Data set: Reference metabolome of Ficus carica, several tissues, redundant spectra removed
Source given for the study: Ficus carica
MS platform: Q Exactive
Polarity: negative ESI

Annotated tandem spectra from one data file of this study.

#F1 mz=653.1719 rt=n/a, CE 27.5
59.0137/0.056 (C2H3O2-)
163.0036/0.124
175.0036/0.096
211.0396/0.060 (C13H7O3-)
227.0345/0.064 (C13H7O4-)
228.0426/0.076
239.0346/0.070
255.0296/0.109
256.0374/0.118 (C14H8O5-•)
267.0296/0.136
283.0248/0.137
284.0321/0.074
285.0402/0.103 (C15H9O6-)
312.0273/1.000
313.0340/0.234
621.1455/0.636 (C28H29O16- (loss of CH4O))
622.1492/0.092
653.1708/0.554 (C29H33O17- (precursor))
Annotation: Ion C29H33O17-, likely [M-H]- of C29H34O17; structure open.

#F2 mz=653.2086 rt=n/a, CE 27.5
59.0137/0.123 (C2H3O2-)
61.9883/0.040
71.0138/0.138 (C3H3O2-)
75.0087/0.159 (C2H3O3-)
87.0451/0.052 (C4H7O2-)
101.0244/0.050 (C4H5O3-)
115.0036/0.056 (C4H3O4-)
134.0374/0.390 (C8H6O2-•)
137.0246/0.072 (C7H5O3-)
149.0607/0.140 (C9H9O2-)
155.1078/0.149 (C9H15O2-)
178.0271/0.287 (C9H6O4-•)
193.0505/1.000 (C10H9O4-)
199.0975/0.230 (C10H15O4-)
241.1081/0.078 (C12H17O5-)
283.1184/0.127 (C14H19O6-)
343.1398/0.180 (C16H23O8-)
537.1977/0.137 (C26H33O12-)
Annotation: Ion C30H37O16-, likely [M-H]- of C30H38O16; structure open.

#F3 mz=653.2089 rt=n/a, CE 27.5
59.0138/0.482 (C2H3O2-)
61.9883/0.052
71.0139/0.229 (C3H3O2-)
73.0295/0.304 (C3H5O2-)
83.0138/0.088 (C4H3O2-)
85.0295/0.063 (C4H5O2-)
89.0244/0.055 (C3H5O3-)
101.0244/0.379 (C4H5O3-)
113.0245/0.074 (C5H5O3-)
121.0301/0.052 (C7H5O2-)
131.0348/0.063 (C5H7O4-)
185.0971/0.077 (C13H13O-)
187.1129/0.046 (C13H15O-)
199.0763/0.075 (C13H11O2-)
215.1074/0.097 (C14H15O2-)
259.0974/1.000 (C15H15O4-)
260.1008/0.050
447.1656/0.065 (C23H27O9-)
Annotation: Composition C30H37O16-; not identified further.

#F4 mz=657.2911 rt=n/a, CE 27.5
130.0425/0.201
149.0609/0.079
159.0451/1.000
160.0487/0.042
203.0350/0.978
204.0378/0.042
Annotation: Not annotated.

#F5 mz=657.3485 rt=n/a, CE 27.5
59.0137/0.059 (C2H3O2-)
71.0138/0.057 (C3H3O2-)
101.0243/0.048 (C4H5O3-)
159.0449/0.085 (C10H7O2-)
165.1283/0.120 (C11H17O-)
183.1388/1.000 (C11H19O2-)
184.1424/0.047
203.0350/0.098 (C11H7O4-)
211.1338/0.898 (C12H19O3-)
212.1367/0.049
227.1285/0.071 (C12H19O4-)
253.0929/0.057 (C9H17O8-)
463.2162/0.061
657.3481/0.934 (C33H53O13- (precursor))
Annotation: Ion C33H53O13-, likely [M-H]- of C33H54O13; structure open.

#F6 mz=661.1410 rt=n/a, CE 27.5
71.0138/0.101 (C3H3O2-)
115.0037/0.295 (C4H3O4-)
133.0143/0.508 (C4H5O5-)
135.0452/0.546 (C8H7O2-)
179.0349/1.000 (C9H7O4-)
180.0381/0.040
Annotation: Best ion formula, uncertain: C30H29O17-.

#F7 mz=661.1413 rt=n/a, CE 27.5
71.0138/0.156 (C3H3O2-)
91.0553/0.072 (C7H7-)
115.0038/0.304 (C4H3O4-)
121.0297/0.055 (C7H5O2-)
133.0143/0.551 (C4H5O5-)
135.0453/0.701 (C8H7O2-)
147.0452/0.058 (C9H7O2-)
159.0452/0.290 (C10H7O2-)
173.0609/0.094 (C11H9O2-)
179.0354/0.052 (C9H7O4-)
280.0735/0.112
294.0893/0.047
295.0976/1.000 (C18H15O4-)
296.1006/0.082
339.0869/0.205
383.0779/0.084 (C20H15O8-)
457.1495/0.047
545.1307/0.175 (C26H25O13-)
Annotation: Ion C30H29O17-, likely [M-H]- of C30H30O17; structure open.

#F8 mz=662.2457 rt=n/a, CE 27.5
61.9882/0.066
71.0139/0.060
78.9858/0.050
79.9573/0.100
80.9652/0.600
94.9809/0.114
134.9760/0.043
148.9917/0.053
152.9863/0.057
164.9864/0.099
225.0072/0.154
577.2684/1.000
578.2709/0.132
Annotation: No annotation.

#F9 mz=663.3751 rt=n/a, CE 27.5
59.0138/0.401 (C2H3O2-)
61.9883/0.085
71.0137/0.188 (C3H3O2-)
85.0295/0.042 (C4H5O2-)
89.0244/0.167 (C3H5O3-)
101.0245/0.130 (C4H5O3-)
113.0244/0.067 (C5H5O3-)
119.0350/0.059 (C4H7O4-)
133.0143/0.028 (C4H5O5-)
439.3214/0.167 (C29H43O3-)
440.3252/0.017
663.3752/1.000 (C36H55O11- (precursor))
Annotation: Composition C36H55O11-; not identified further.

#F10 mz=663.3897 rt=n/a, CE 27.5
80.9650/0.099
132.0215/0.125
133.0297/0.091 (C8H5O2-)
134.0376/0.044
160.0165/0.619
175.0399/0.828 (C10H7O3-)
193.0500/0.039 (C10H9O4-)
578.2713/0.199
579.2748/0.050
663.3898/1.000 (C40H55O8- (precursor))
Annotation: Ion C40H55O8-, likely [M-H]- of C40H56O8; structure open.
Ranked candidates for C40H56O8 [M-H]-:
3-O-trans-Feruloyleuscaphic acid, COc1cc(C=CC(=O)OC2C(O)CC3(C)C(CCC4(C)C3CC=C3C5C(C(=O)O)(CCC(C)C5(C)O)CCC34C)C2(C)C)ccc1O (8%)
COc1cc(C=CC(=O)OCC2(C)C(O)CCC3(C)C2CCC2(C)C3CC=C3C4C(C(=O)O)(CCC(C)C4(C)O)CCC32C)ccc1O (4%)
not listed (88%)

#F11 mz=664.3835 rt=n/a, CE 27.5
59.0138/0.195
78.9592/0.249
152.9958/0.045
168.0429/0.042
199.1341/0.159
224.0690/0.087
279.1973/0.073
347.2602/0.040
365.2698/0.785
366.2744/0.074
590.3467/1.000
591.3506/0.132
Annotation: Unassigned.

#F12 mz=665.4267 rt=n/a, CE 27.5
58.0059/0.031
59.0138/0.611 (C2H3O2-)
61.9883/0.063
71.0138/0.339 (C3H3O2-)
72.9930/0.046 (C2HO3-)
85.0295/0.069 (C4H5O2-)
89.0244/0.327 (C3H5O3-)
95.0137/0.027 (C5H3O2-)
101.0244/0.232 (C4H5O3-)
113.0245/0.158 (C5H5O3-)
119.0350/0.172 (C4H7O4-)
179.0559/0.041 (C6H11O6-)
201.0191/0.042
665.4271/1.000 (C37H61O10- (precursor))
Annotation: Best ion formula, uncertain: C37H61O10-.
